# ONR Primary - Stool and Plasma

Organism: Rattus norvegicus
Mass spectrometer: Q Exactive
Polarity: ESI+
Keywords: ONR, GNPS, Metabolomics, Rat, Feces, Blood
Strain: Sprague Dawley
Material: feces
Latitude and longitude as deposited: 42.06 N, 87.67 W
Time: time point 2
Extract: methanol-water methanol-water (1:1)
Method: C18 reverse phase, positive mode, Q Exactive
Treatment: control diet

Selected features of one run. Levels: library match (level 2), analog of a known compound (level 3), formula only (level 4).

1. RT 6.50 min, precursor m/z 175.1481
{"mz": [175.1482, 133.1013, 119.0858, 105.0702, 147.1168, 81.0705, 93.0704, 91.0547, 95.0859, 107.0859], "intensity": [100, 36, 32, 19, 18, 13, 11, 10, 10, 6], "annotation": ["C13H19+ (precursor)", "C10H13+ loss of C3H6", "C9H11+ loss of C4H8", "C8H9+ loss of C5H10", "C11H15+ loss of C2H4", "C6H9+ loss of C7H10", "C7H9+ loss of C6H10", "C7H7+ loss of C6H12", "C7H11+ loss of C6H8", "C8H11+ loss of C5H8"]}
ID: Composition C13H19+; not identified further.

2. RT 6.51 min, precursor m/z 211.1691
{"mz": [175.1482, 109.1014, 193.1590, 95.0861, 69.0707, 133.1011, 151.1479, 97.1018, 119.0857, 83.0861], "intensity": [100, 53, 51, 49, 38, 35, 32, 29, 29, 29], "annotation": ["C13H19+ loss of 2 H2O", "C8H13+", "C13H21O+ loss of H2O", "C7H11+", "C5H9+", "C10H13+ loss of C3H10O2", "C11H19+ loss of C2H4O2", "C7H13+", "", "C6H11+"]}
ID: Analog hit: 12-Hydroxy lauric acid | O=C(O)CCCCCCCCCCCO | [M+H-H2O]+ | delta +12.0000 | +C. That gives C13H23O2+. The scaffold is a hypothesis.

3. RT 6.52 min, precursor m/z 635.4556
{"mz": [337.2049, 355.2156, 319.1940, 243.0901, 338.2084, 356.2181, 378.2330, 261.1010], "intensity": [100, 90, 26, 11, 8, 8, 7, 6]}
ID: No annotation.

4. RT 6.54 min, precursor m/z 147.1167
{"mz": [147.1168, 119.0858, 105.0703, 91.0548, 123.9646, 124.0151, 67.0550, 81.0706, 79.0548, 120.0890], "intensity": [100, 71, 71, 34, 16, 9, 6, 5, 5, 4], "annotation": ["C11H15+ (precursor)", "C9H11+ loss of C2H4", "C8H9+ loss of C3H6", "C7H7+ loss of C4H8", "", "", "C5H7+ loss of C6H8", "C6H9+ loss of C5H6", "C6H7+ loss of C5H8", ""]}
ID: Composition C11H15+; not identified further.

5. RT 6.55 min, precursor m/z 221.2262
{"mz": [95.0860, 81.0705, 109.1015, 123.1170, 221.2259, 67.0550, 203.1793, 137.1326, 151.1482, 147.1166], "intensity": [100, 76, 67, 45, 44, 37, 29, 23, 18, 12], "annotation": ["C7H11+", "C6H9+", "C8H13+", "C9H15+ loss of C7H14", "C16H29+ (precursor)", "C5H7+", "", "C10H17+ loss of C6H12", "C11H19+ loss of C5H10", ""]}
ID: Composition C16H29+; not identified further.

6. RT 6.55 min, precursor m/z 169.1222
{"mz": [133.1012, 151.1118, 109.1016, 67.0549, 107.0859, 81.0705, 91.0546, 105.0702, 69.0707, 93.0704], "intensity": [100, 79, 73, 42, 42, 34, 27, 21, 17, 16], "annotation": ["C10H13+ loss of 2 H2O", "C10H15O+ loss of H2O", "C8H13+ loss of C2H4O2", "C5H7+", "C8H11+ loss of C2H6O2", "C6H9+ loss of C4H8O2", "C7H7+ loss of C3H10O2", "C8H9+ loss of C2H8O2", "C5H9+", "C7H9+ loss of C3H8O2"]}
ID: Composition C10H17O2+; not identified further. Class: Lactones.

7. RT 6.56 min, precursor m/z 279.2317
{"mz": [71.0862, 99.0809, 279.2316, 147.1168, 81.0704, 95.0860, 67.0549, 261.2210, 165.1274, 109.1015], "intensity": [100, 94, 87, 85, 73, 59, 43, 32, 32, 25], "annotation": ["C5H11+", "C6H11O+", "C18H31O2+ (precursor)", "C11H15+", "C6H9+", "C7H11+", "C5H7+", "C18H29O+ loss of H2O", "C11H17O+", "C8H13+"]}
ID: Composition C18H31O2+; not identified further. Class: Fatty Acyls.

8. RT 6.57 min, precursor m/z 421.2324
{"mz": [421.2327, 146.9817, 321.1438, 221.0546, 203.0435, 145.1018, 336.7712, 296.9760, 353.4247, 149.0955], "intensity": [100, 38, 31, 12, 6, 3, 3, 3, 3, 3], "annotation": ["C18H39NaO7P+ (precursor)", "C2H5NaO4P+", "C12H27NaO6P+", "C6H15NaO5P+", "", "C11H13+", "", "", "", "C10H13O+"]}
ID: Likely formula C18H39O7P ([M+Na]+, ion C18H39NaO7P+). Class: Organic phosphoric acids and derivatives.
Candidates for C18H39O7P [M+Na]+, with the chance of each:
- Tri(butoxyethyl)phosphate, CCCCOCCOP(=O)(OCCOCCCC)OCCOCCCC (17%)
- other (83%)

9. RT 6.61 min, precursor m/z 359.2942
{"mz": [359.2942, 135.1169, 95.0860, 81.0705, 149.1325, 121.1014, 109.1015, 107.0858, 163.1481, 195.1379], "intensity": [100, 86, 69, 65, 62, 61, 41, 38, 32, 29], "annotation": ["C24H39O2+ (precursor)", "C10H15+", "C7H11+", "C6H9+", "C11H17+", "C9H13+", "C8H13+", "C8H11+", "C12H19+", "C12H19O2+"]}
ID: [M+H-H2O]+, C24H40O3, C1CC2C(CCC3(C)C(C(C)CCC(=O)O)CCC23)C2(C)CCC(O)CC12, Lithocholic acid [level 2]. Belongs to Lipids and lipid-like molecules > Steroids and steroid derivatives.

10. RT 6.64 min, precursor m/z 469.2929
{"mz": [155.0104, 98.9846, 173.0210, 229.0473, 97.1017, 83.0861, 69.0705, 57.0343, 109.1010, 111.1172], "intensity": [100, 43, 14, 8, 7, 6, 6, 5, 4, 4], "annotation": ["C3H8O5P+", "H4O4P+", "C3H10O6P+", "C6H14O7P+", "C7H13+", "C6H11+", "C5H9+", "C3H5O+", "C8H13+", "C8H15+"]}
ID: [M+H]+ of LPG O-16:1, C22H45O8P.

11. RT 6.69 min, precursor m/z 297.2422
{"mz": [71.0862, 278.2478, 99.0809, 147.1167, 279.2264, 95.0861, 81.0704, 261.2208, 165.1274, 279.2537], "intensity": [100, 90, 90, 63, 39, 34, 32, 22, 21, 19], "annotation": ["C5H11+", "", "C6H11O+", "C11H15+", "", "C7H11+", "C6H9+", "C18H29O+ loss of 2 H2O", "C11H17O+", ""]}
ID: Composition C18H33O3+; not identified further.

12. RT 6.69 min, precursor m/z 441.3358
{"mz": [165.0911, 109.1017, 441.3316, 81.0704, 205.1223, 149.0963, 69.0705, 95.0861, 121.1013, 107.0860], "intensity": [100, 30, 29, 19, 15, 14, 13, 13, 13, 11], "annotation": ["C10H13O2+", "C8H13+", "", "C6H9+", "C13H17O2+", "C10H13O+", "C5H9+", "C7H11+", "C9H13+", "C8H11+"]}
ID: Composition C29H45O3+; not identified further. Class: Prenol lipids.

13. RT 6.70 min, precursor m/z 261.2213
{"mz": [261.2212, 147.1167, 243.2114, 95.0859, 121.1014, 81.0703, 107.0859, 131.0855, 71.0861, 93.0705], "intensity": [100, 56, 40, 28, 25, 24, 23, 23, 22, 22], "annotation": ["C18H29O+ (precursor)", "C11H15+", "C18H27+ loss of H2O", "C7H11+", "C9H13+", "C6H9+", "C8H11+", "C10H11+", "C5H11+", "C7H9+"]}
ID: Composition C18H29O+; not identified further.

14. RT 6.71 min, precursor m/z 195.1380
{"mz": [135.1169, 81.0705, 177.1274, 93.0704, 107.0859, 121.1012, 135.0441, 149.1325, 195.1383, 95.0860], "intensity": [100, 36, 33, 27, 18, 18, 16, 15, 14, 14], "annotation": ["C10H15+ loss of C2H4O2", "C6H9+", "C12H17O+ loss of H2O", "C7H9+", "C8H11+ loss of C4H8O2", "C9H13+ loss of C3H6O2", "", "C11H17+ loss of CH2O2", "C12H19O2+ (precursor)", "C7H11+"]}
ID: Likely formula C12H18O2 ([M+H]+, ion C12H19O2+). Class: Lactones.

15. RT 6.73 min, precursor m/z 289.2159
{"mz": [289.2159, 147.1166, 121.1014, 133.1012, 135.1168, 107.0859, 93.0703, 81.0703, 175.1485, 95.0860], "intensity": [100, 32, 27, 20, 19, 17, 17, 17, 16, 16], "annotation": ["C19H29O2+ (precursor)", "C11H15+", "C9H13+", "C10H13+", "C10H15+", "C8H11+", "C7H9+", "C6H9+", "C13H19+", "C7H11+"]}
ID: Composition C19H29O2+; not identified further.

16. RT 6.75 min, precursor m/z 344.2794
{"mz": [76.0399, 326.2684, 69.0705, 121.1015, 95.0861, 83.0861, 135.1169, 97.1016, 81.0703, 109.1011], "intensity": [100, 18, 12, 10, 10, 9, 9, 9, 8, 6], "annotation": ["C2H6NO2+", "", "C5H9+", "C9H13+", "C7H11+", "C6H11+", "C10H15+", "C7H13+", "C6H9+", "C8H13+"]}
ID: Composition C19H38NO4+; not identified further. Class: Carboxylic acids and derivatives.

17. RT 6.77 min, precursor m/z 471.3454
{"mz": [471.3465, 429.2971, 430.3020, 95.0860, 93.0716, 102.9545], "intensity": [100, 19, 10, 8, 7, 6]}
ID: Unknown.

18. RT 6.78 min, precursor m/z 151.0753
{"mz": [151.0754, 123.0806, 95.0860, 67.0550, 105.0703, 81.0703, 93.0703, 108.0571, 107.0859, 69.0341], "intensity": [100, 29, 20, 7, 3, 3, 2, 2, 2, 2], "annotation": ["C9H11O2+ (precursor)", "C8H11O+ loss of CO", "C7H11+ loss of C2O2", "C5H7+ loss of C4H4O2", "C8H9+ loss of CH2O2", "C6H9+ loss of C3H2O2", "C7H9+ loss of C2H2O2", "", "C8H11+ loss of CO2", "C4H5O+ loss of C5H6O"]}
ID: Composition C9H11O2+; not identified further.

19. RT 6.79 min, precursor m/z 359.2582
{"mz": [191.1067, 151.0754, 205.1223, 177.0911, 175.1118, 359.2575, 95.0860, 81.0704, 135.1170, 189.1275], "intensity": [100, 61, 31, 30, 21, 18, 15, 15, 14, 11], "annotation": ["C12H15O2+", "C9H11O2+", "C13H17O2+", "C11H13O2+", "C12H15O+", "C23H35O3+ (precursor)", "C7H11+", "C6H9+", "C10H15+", "C13H17O+"]}
ID: Composition C23H35O3+; not identified further.

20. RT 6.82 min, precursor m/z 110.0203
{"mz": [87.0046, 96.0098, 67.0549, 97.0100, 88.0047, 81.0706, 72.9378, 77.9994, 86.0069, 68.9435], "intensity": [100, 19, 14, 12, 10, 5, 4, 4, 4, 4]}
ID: Unknown.

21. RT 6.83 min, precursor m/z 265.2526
{"mz": [265.2525, 69.0706, 95.0860, 83.0861, 97.1017, 81.0706, 247.2423, 109.1017, 135.1170, 121.1014], "intensity": [100, 72, 61, 58, 57, 54, 52, 42, 39, 37], "annotation": ["C18H33O+ (precursor)", "C5H9+", "C7H11+", "C6H11+", "C7H13+", "C6H9+", "C18H31+ loss of H2O", "C8H13+", "C10H15+", "C9H13+"]}
ID: Likely formula C18H34O2 ([M+H-H2O]+, ion C18H33O+). Class: Fatty Acyls.

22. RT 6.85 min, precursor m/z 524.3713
{"mz": [184.0734, 104.1074, 86.0970, 524.3708, 125.0000, 60.0816, 506.3597], "intensity": [100, 87, 19, 9, 7, 6, 4], "annotation": ["C5H15NO4P+", "C5H14NO+", "C5H12N+", "C26H55NO7P+ (precursor)", "C2H6O4P+", "C3H10N+", "C26H53NO6P+ loss of H2O"]}
ID: [M+H]+ of LPC 18:0, C26H54NO7P (rule-based lipid annotation). The spectrum gives chain length, not branching or attachment site.

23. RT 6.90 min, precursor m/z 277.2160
{"mz": [277.2162, 95.0497, 151.1118, 81.0705, 221.1535, 67.0550, 135.1169, 95.0861, 121.1015, 69.0706], "intensity": [100, 50, 48, 23, 19, 19, 18, 17, 16, 15], "annotation": ["C18H29O2+ (precursor)", "C6H7O+", "C10H15O+", "C6H9+", "C14H21O2+ loss of C4H8", "C5H7+", "C10H15+", "C7H11+", "C9H13+", "C5H9+"]}
ID: Composition C18H29O2+; not identified further.

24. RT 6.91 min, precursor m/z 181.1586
{"mz": [163.1480, 181.1587, 83.0861, 69.0706, 97.1017, 55.0550, 107.0859, 81.0705, 95.0860, 116.9719], "intensity": [100, 99, 74, 66, 51, 50, 47, 46, 41, 37], "annotation": ["C12H19+ loss of H2O", "C12H21O+ (precursor)", "C6H11+ loss of C6H10O", "C5H9+", "C7H13+ loss of C5H8O", "C4H7+", "C8H11+ loss of C4H10O", "C6H9+", "C7H11+ loss of C5H10O", ""]}
ID: Composition C12H21O+; not identified further.

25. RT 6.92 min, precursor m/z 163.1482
{"mz": [163.1481, 107.0859, 121.1014, 93.0704, 81.0705, 113.9640, 95.0860, 131.9744, 79.0549, 135.1167], "intensity": [100, 60, 41, 34, 33, 27, 22, 18, 14, 14], "annotation": ["C12H19+ (precursor)", "C8H11+ loss of C4H8", "C9H13+ loss of C3H6", "C7H9+ loss of C5H10", "C6H9+ loss of C6H10", "", "C7H11+ loss of C5H8", "", "C6H7+ loss of C6H12", "C10H15+ loss of C2H4"]}
ID: Composition C12H19+; not identified further.

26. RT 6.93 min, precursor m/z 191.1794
{"mz": [191.1794, 135.1169, 121.1014, 93.0704, 107.0859, 95.0860, 109.1015, 149.1325, 81.0705, 79.0549], "intensity": [100, 73, 65, 44, 43, 32, 30, 29, 29, 17], "annotation": ["C14H23+ (precursor)", "C10H15+ loss of C4H8", "C9H13+ loss of C5H10", "C7H9+ loss of C7H14", "C8H11+ loss of C6H12", "C7H11+ loss of C7H12", "C8H13+ loss of C6H10", "C11H17+ loss of C3H6", "C6H9+", "C6H7+"]}
ID: Composition C14H23+; not identified further.

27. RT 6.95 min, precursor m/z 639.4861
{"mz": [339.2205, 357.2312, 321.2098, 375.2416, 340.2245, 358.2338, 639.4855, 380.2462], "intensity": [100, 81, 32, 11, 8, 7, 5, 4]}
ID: Not annotated.

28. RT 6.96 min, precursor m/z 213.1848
{"mz": [177.1639, 69.0706, 97.1017, 121.1014, 83.0861, 95.0861, 81.0705, 57.0707, 135.1171, 55.0551], "intensity": [100, 86, 81, 78, 77, 75, 61, 55, 54, 53], "annotation": ["C13H21+ loss of 2 H2O", "C5H9+", "C7H13+", "", "C6H11+", "C7H11+", "C6H9+", "C4H9+", "C10H15+ loss of C3H10O2", "C4H7+"]}
ID: Composition C13H25O2+; not identified further.
Candidates, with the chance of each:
- 13-Hydroxytridecanoic acid, O=C(O)CCCCCCCCCCCCO as [M+H-H2O]+ (4%)
- delta-Tridecalactone, CCCCCCCCC1CCCC(=O)O1 as [M+H]+ (4%)
- 8-hydroxytridecanoic acid, CCCCCC(O)CCCCCCC(=O)O as [M+H-H2O]+ (3%)
- other (89%)

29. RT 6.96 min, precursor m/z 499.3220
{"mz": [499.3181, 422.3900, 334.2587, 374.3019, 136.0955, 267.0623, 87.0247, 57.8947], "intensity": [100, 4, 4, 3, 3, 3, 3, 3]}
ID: No confident match or formula.

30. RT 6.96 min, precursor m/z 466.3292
{"mz": [294.3154, 312.3257, 466.3296, 448.3182, 84.0813, 295.3185, 155.0103, 392.2926, 313.3297], "intensity": [100, 45, 19, 18, 11, 10, 8, 5, 5], "annotation": ["C20H40N+", "C20H42NO+", "C23H49NO6P+ (precursor)", "C23H47NO5P+ loss of H2O", "C5H10N+", "", "C3H8O5P+", "C20H43NO4P+ loss of C3H6O2", ""]}
ID: Likely formula C23H48NO6P ([M+H]+, ion C23H49NO6P+). Class: Glycerophospholipids.

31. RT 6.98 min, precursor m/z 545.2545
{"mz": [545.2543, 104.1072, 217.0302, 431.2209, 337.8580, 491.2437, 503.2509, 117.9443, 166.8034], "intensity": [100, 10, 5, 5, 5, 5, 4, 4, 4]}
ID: No annotation.

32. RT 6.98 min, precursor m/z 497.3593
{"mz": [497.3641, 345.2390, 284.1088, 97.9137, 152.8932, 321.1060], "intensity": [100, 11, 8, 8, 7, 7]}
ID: No confident match or formula.

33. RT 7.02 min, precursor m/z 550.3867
{"mz": [184.0733, 104.1074, 86.0970, 550.3870, 124.9998, 60.0816], "intensity": [100, 93, 21, 10, 7, 6], "annotation": ["C5H15NO4P+", "C5H14NO+", "C5H12N+", "C28H57NO7P+ (precursor)", "C2H6O4P+", "C3H10N+"]}
ID: Fragments are those of a lysophosphatidylcholine. Mass fits LPC 20:1, C28H56NO7P, as [M+H]+.

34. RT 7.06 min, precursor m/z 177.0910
{"mz": [177.0910, 149.0960, 121.0648, 119.0494, 121.1011, 159.0803, 107.0859, 91.0547, 131.0862, 162.0675], "intensity": [100, 19, 11, 7, 5, 5, 4, 4, 3, 2], "annotation": ["C11H13O2+ (precursor)", "C10H13O+ loss of CO", "C8H9O+ loss of C3H4O", "C8H7O+ loss of C3H6O", "C9H13+ loss of C2O2", "C11H11O+ loss of H2O", "C8H11+ loss of C3H2O2", "C7H7+ loss of C4H6O2", "C10H11+ loss of CH2O2", "C10H10O2+•"]}
ID: Composition C11H13O2+; not identified further. Possibly formed in the source.

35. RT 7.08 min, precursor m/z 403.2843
{"mz": [151.0755, 191.1065, 205.1227, 177.0914, 403.2822, 152.0793, 349.8341, 133.0648, 95.0859, 138.9258], "intensity": [100, 48, 32, 19, 13, 6, 4, 4, 4, 4], "annotation": ["C9H11O2+", "C12H15O2+", "C13H17O2+", "C11H13O2+", "C25H39O4+ (precursor)", "", "", "C9H9O+", "", ""]}
ID: Composition C25H39O4+; not identified further.

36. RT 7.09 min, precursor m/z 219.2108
{"mz": [219.2107, 149.1325, 135.1169, 121.1014, 93.0704, 107.0860, 81.0705, 95.0860, 163.1483, 109.1015], "intensity": [100, 58, 58, 53, 39, 36, 34, 32, 30, 23], "annotation": ["C16H27+ (precursor)", "C11H17+ loss of C5H10", "C10H15+ loss of C6H12", "C9H13+ loss of C7H14", "C7H9+", "C8H11+", "C6H9+", "C7H11+", "C12H19+ loss of C4H8", "C8H13+"]}
ID: Composition C16H27+; not identified further.

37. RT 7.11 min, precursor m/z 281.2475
{"mz": [81.0705, 71.0862, 57.0707, 141.1274, 95.0860, 67.0550, 107.0859, 83.0861, 123.1170, 69.0706], "intensity": [100, 93, 84, 56, 52, 50, 43, 39, 39, 38], "annotation": ["C6H9+", "C5H11+", "C4H9+", "C9H17O+", "C7H11+", "C5H7+", "C8H11+", "C6H11+", "C9H15+", "C5H9+"]}
ID: Composition C18H33O2+; not identified further.

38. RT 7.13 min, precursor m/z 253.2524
{"mz": [71.0862, 57.0707, 81.0705, 141.1274, 123.1170, 95.0860, 67.0550, 109.1015, 253.2524, 97.1016], "intensity": [100, 93, 69, 68, 37, 34, 30, 29, 25, 17], "annotation": ["C5H11+", "C4H9+", "C6H9+", "C9H17O+", "C9H15+", "C7H11+", "C5H7+", "C8H13+", "C17H33O+ (precursor)", "C7H13+"]}
ID: Composition C17H33O+; not identified further. Class: Fatty Acyls.
